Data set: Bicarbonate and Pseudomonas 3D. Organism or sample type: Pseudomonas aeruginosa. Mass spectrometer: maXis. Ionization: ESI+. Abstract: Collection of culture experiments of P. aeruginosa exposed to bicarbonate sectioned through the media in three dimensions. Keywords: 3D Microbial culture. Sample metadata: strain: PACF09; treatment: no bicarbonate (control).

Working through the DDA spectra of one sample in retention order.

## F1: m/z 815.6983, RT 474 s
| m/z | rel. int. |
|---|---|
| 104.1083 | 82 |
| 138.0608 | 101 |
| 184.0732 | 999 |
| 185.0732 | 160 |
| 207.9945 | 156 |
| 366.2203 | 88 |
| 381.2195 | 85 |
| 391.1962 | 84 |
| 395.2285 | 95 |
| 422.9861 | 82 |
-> sphingomyelin; SM 42:1;O2; C47H95N2O6P; [M+H]+.
Peak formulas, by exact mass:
- 184.0732 C5H15NO4P+
- 395.2285 C17H36N2O6P+

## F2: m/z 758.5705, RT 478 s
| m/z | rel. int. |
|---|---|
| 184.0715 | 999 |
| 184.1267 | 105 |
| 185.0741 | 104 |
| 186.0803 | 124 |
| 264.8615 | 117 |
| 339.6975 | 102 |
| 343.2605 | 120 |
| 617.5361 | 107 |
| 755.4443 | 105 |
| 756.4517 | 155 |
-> Fragments are those of a phosphatidylcholine. Mass fits PC 34:2, C42H80NO8P, as [M+H]+.
Peak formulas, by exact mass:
- 184.0715 C9H12O4+•
- 343.2605 C23H35O2+

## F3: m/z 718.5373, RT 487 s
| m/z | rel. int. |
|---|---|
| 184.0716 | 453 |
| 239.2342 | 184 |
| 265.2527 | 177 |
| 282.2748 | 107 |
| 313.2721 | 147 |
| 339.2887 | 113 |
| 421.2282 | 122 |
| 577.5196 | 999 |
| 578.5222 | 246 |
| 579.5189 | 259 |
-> Composition C39H77NO8P+; not identified further.
Peak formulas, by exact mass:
- 184.0716 C5H15NO4P+
- 265.2527 C18H33O+
- 313.2721 C19H37O3+
- 339.2887 C21H39O3+
- 577.5196 C37H69O4+

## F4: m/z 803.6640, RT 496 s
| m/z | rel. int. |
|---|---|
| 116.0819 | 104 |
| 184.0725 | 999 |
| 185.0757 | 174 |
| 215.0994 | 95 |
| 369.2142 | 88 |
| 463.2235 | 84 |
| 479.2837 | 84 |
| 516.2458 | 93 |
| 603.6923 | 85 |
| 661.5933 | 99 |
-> Composition C45H92N2O7P+; not identified further.
Peak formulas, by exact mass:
- 184.0725 C5H15NO4P+
- 479.2837 C22H44N2O7P+

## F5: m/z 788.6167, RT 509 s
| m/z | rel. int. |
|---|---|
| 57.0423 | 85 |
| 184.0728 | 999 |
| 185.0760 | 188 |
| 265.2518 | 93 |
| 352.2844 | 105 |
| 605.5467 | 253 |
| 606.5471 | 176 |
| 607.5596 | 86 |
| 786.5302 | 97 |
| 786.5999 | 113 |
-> Level 3: PC 36:1 | C44H86NO8P | [M+H]+.
Peak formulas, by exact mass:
- 184.0728 C5H15NO4P+
- 265.2518 C18H33O+
- 352.2844 C21H38NO3+
- 605.5467 C39H73O4+
- 606.5471 C38H72NO4+
